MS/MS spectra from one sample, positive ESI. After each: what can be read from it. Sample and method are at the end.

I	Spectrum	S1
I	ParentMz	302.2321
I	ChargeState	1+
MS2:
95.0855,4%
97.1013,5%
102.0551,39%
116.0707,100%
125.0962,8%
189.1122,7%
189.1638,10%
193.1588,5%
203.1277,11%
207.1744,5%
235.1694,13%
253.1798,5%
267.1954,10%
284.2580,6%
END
Ion formula C16H32NO4+; adduct and structure open. Elutes at 9.5 min.
Fragment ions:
- 95.0855: C7H11+
- 97.1013: C7H13+
- 125.0962: C8H13O+
- 189.1122: C9H17O4+
- 189.1638: C14H21+
- 193.1588: C13H21O+
- 203.1277: C10H19O4+
- 207.1744: C14H23O+
- 235.1694: C15H23O2+
- 253.1798: C15H25O3+
- 267.1954: C16H27O3+

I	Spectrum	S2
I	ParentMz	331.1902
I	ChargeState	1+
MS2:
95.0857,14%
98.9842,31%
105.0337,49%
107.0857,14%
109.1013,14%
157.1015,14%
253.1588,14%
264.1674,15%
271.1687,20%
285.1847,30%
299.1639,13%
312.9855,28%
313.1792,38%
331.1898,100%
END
Ion formula C20H27O4+; adduct and structure open. Elutes at 9.5 min.
Fragment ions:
- 95.0857: C7H11+
- 105.0337: C7H5O+
- 107.0857: C8H11+
- 109.1013: C8H13+
- 157.1015: C12H13+
- 253.1588: C18H21O+
- 271.1687: C18H23O2+
- 285.1847: C19H25O2+
- 299.1639: C19H23O3+
- 313.1792: C20H25O3+
- 331.1898: C20H27O4+ (precursor)

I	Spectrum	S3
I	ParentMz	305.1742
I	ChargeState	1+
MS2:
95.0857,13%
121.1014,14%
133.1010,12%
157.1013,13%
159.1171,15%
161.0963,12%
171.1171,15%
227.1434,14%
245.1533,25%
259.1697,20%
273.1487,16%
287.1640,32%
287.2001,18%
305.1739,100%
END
Best ion formula, uncertain: C18H25O4+. Elutes at 9.5 min.
Fragment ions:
- 95.0857: C7H11+
- 121.1014: C9H13+
- 133.1010: C10H13+
- 157.1013: C12H13+
- 159.1171: C12H15+
- 161.0963: C11H13O+
- 171.1171: C13H15+
- 227.1434: C16H19O+
- 245.1533: C16H21O2+
- 259.1697: C17H23O2+
- 273.1487: C17H21O3+
- 287.1640: C18H23O3+
- 305.1739: C18H25O4+ (precursor)

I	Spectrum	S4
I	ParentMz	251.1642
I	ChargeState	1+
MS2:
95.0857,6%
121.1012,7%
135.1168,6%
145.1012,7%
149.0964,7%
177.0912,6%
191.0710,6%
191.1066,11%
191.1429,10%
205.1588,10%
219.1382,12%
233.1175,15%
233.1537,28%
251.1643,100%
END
Ion C15H23O3+, likely [M+H]+ of C15H22O3; structure open. Elutes at 9.5 min.
Fragment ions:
- 95.0857: C7H11+
- 121.1012: C9H13+
- 135.1168: C10H15+
- 145.1012: C11H13+
- 149.0964: C10H13O+
- 177.0912: C11H13O2+
- 191.1066: C12H15O2+
- 191.1429: C13H19O+
- 205.1588: C14H21O+
- 219.1382: C14H19O2+
- 233.1537: C15H21O2+
- 251.1643: C15H23O3+ (precursor)

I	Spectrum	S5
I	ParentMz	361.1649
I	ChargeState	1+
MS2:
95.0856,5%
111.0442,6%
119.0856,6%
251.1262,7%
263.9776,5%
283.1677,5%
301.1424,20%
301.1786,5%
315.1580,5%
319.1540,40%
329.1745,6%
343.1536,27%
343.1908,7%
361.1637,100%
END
Ion formula C20H25O6+; adduct and structure open. Elutes at 9.5 min.
Fragment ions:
- 95.0856: C7H11+
- 111.0442: C6H7O2+
- 119.0856: C9H11+
- 319.1540: C18H23O5+
- 343.1536: C20H23O5+
- 361.1637: C20H25O6+ (precursor)

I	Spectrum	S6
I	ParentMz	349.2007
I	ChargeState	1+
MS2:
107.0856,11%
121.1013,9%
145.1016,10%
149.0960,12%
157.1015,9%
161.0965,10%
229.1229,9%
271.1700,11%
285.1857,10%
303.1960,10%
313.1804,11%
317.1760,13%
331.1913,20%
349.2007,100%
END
Ion formula C20H29O5+; adduct and structure open. Elutes at 9.5 min.
Fragment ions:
- 107.0856: C8H11+
- 121.1013: C9H13+
- 145.1016: C11H13+
- 149.0960: C10H13O+
- 157.1015: C12H13+
- 161.0965: C11H13O+
- 229.1229: C15H17O2+
- 271.1700: C18H23O2+
- 285.1857: C19H25O2+
- 303.1960: C19H27O3+
- 313.1804: C20H25O3+
- 317.1760: C19H25O4+
- 331.1913: C20H27O4+
- 349.2007: C20H29O5+ (precursor)

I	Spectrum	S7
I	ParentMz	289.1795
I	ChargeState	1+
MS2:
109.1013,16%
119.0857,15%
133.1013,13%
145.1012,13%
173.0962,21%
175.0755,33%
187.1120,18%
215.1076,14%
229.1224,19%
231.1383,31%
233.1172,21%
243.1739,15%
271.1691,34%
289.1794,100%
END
Ion formula C18H25O3+; adduct and structure open. Likely class: Prenol lipids. Elutes at 9.5 min.
Fragment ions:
- 109.1013: C8H13+
- 119.0857: C9H11+
- 133.1013: C10H13+
- 145.1012: C11H13+
- 173.0962: C12H13O+
- 175.0755: C11H11O2+
- 187.1120: C13H15O+
- 215.1076: C14H15O2+
- 229.1224: C15H17O2+
- 231.1383: C15H19O2+
- 233.1172: C14H17O3+
- 243.1739: C17H23O+
- 271.1691: C18H23O2+
- 289.1794: C18H25O3+ (precursor)

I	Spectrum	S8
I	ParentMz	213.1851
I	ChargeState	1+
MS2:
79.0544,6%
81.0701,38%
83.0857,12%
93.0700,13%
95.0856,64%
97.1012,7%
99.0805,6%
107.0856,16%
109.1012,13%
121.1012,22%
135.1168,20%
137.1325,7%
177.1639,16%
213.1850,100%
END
Ion C13H25O2+, likely [M+H]+ of C13H24O2; structure open. Elutes at 9.5 min.
Fragment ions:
- 79.0544: C6H7+
- 81.0701: C6H9+
- 83.0857: C6H11+
- 93.0700: C7H9+
- 95.0856: C7H11+
- 97.1012: C7H13+
- 99.0805: C6H11O+
- 107.0856: C8H11+
- 109.1012: C8H13+
- 135.1168: C10H15+
- 137.1325: C10H17+
- 177.1639: C13H21+
- 213.1850: C13H25O2+ (precursor)

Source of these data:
Source given for the study: environmental samples
Instrument: Q-Exactive
Preparation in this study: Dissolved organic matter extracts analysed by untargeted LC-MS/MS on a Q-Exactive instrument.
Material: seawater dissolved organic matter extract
Method: Q-Exactive LC-MS/MS
Title: DOM Scripps Pier - 02162016
